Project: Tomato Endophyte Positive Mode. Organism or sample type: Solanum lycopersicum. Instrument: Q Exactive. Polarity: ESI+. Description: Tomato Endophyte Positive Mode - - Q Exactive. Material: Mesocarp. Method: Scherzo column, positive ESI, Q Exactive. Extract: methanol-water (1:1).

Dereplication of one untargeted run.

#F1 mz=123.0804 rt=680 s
Ion at 70.0129, int. 82
Ion at 79.0181, int. 628 (C5H3O+)
Ion at 79.0545, int. 21
Ion at 81.0701, int. 142 (C6H9+)
Ion at 88.0233, int. 392
Ion at 95.0492, int. 27 (C6H7O+)
Ion at 95.0856, int. 72 (C7H11+)
Ion at 100.0244, int. 87
Ion at 118.0350, int. 39
Ion at 123.0806, int. 999 (precursor)
What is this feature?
Likely formula C8H10O ([M+H]+, ion C8H11O+). Confidence 0.99.
Structure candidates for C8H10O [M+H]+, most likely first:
- 4-Ethylphenol, CCc1ccc(O)cc1: 7%
- 1-Phenylethanol, CC(O)c1ccccc1: 5%
- 2-Methylbenzyl alcohol, Cc1ccccc1CO: 4%
- 2,6-Xylenol, Cc1cccc(C)c1O: 3%
- other: 81%

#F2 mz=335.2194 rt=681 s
Ion at 79.0545, int. 81 (C6H7+)
Ion at 81.0701, int. 167 (C6H9+)
Ion at 83.0858, int. 23 (C6H11+)
Ion at 91.0542, int. 47 (C7H7+)
Ion at 93.0700, int. 110 (C7H9+)
Ion at 95.0492, int. 19 (C6H7O+)
Ion at 95.0857, int. 157 (C7H11+)
Ion at 105.0700, int. 34 (C8H9+)
Ion at 107.0857, int. 61 (C8H11+)
Ion at 109.1013, int. 72 (C8H13+)
Ion at 119.0857, int. 28 (C9H11+)
Ion at 121.1013, int. 61 (C9H13+)
Ion at 123.1172, int. 20 (C9H15+)
Ion at 133.1015, int. 23 (C10H13+)
Ion at 135.1169, int. 31 (C10H15+)
Ion at 147.1170, int. 19 (C11H15+)
Ion at 195.0995, int. 20 (C9H16NaO3+)
Ion at 335.2202, int. 999 (precursor)
Which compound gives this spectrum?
Likely formula C18H32O4 ([M+Na]+, ion C18H32NaO4+). Confidence 0.92.

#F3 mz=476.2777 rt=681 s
Ion at 79.0545, int. 99 (C6H7+)
Ion at 81.0701, int. 206 (C6H9+)
Ion at 91.0543, int. 45 (C7H7+)
Ion at 93.0700, int. 137 (C7H9+)
Ion at 95.0856, int. 191 (C7H11+)
Ion at 105.0700, int. 38
Ion at 107.0857, int. 70 (C8H11+)
Ion at 109.1013, int. 80 (C8H13+)
Ion at 119.0857, int. 36
Ion at 121.1013, int. 64 (C9H13+)
Ion at 135.1170, int. 39
Ion at 335.2583, int. 999 (C21H35O3+)
Which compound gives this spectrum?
Fragments are those of a lysophosphatidylethanolamine. Mass fits LPE 18:3, C23H42NO7P, as [M+H]+.

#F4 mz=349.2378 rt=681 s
Ion at 79.0545, int. 272 (C6H7+)
Ion at 81.0701, int. 304 (C6H9+)
Ion at 91.0544, int. 320 (C7H7+)
Ion at 93.0700, int. 345 (C7H9+)
Ion at 95.0857, int. 254 (C7H11+)
Ion at 105.0700, int. 292 (C8H9+)
Ion at 107.0857, int. 211 (C8H11+)
Ion at 109.0650, int. 124 (C7H9O+)
Ion at 117.0700, int. 130 (C9H9+)
Ion at 119.0857, int. 288 (C9H11+)
Ion at 121.1014, int. 143 (C9H13+)
Ion at 131.0857, int. 230 (C10H11+)
Ion at 133.1013, int. 234 (C10H13+)
Ion at 145.1013, int. 169 (C11H13+)
Ion at 147.1170, int. 136 (C11H15+)
Ion at 219.1748, int. 999 (C15H23O+)
Ion at 275.2002, int. 212 (C18H27O2+)
Ion at 349.2379, int. 291 (precursor)
Identity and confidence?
Ion formula C21H33O4+; adduct and structure open. Confidence 0.98.

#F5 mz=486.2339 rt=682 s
Ion at 73.0288, int. 76 (C3H5O2+)
Ion at 81.0337, int. 229 (C5H5O+)
Ion at 85.0286, int. 999 (C4H5O2+)
Ion at 85.1014, int. 63
Ion at 87.0079, int. 347 (C3H3O3+)
Ion at 91.0543, int. 163
Ion at 95.0130, int. 72
Ion at 97.0286, int. 493 (C5H5O2+)
Ion at 99.0442, int. 203 (C5H7O2+)
Ion at 105.0184, int. 575 (C3H5O4+)
Ion at 109.0286, int. 335 (C6H5O2+)
Ion at 113.0962, int. 62
Ion at 115.0542, int. 137
Ion at 127.0392, int. 849 (C6H7O3+)
Ion at 145.0497, int. 252 (C6H9O4+)
Ion at 159.0293, int. 235 (C6H7O5+)
Ion at 231.0504, int. 134 (C9H11O7+)
Ion at 447.3468, int. 121
Which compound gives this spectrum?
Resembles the [M+NH4]+ spectrum of a known compound (Cc1cc(OC2OC(COC(=O)CC(=O)O)C(O)C(O)C2O)c(C(C)C)cc1O, m/z 432.1864); the precursor differs by +C4H6. Formula C23H32O10, [M+NH4]+. The formula is firmer than the structure.
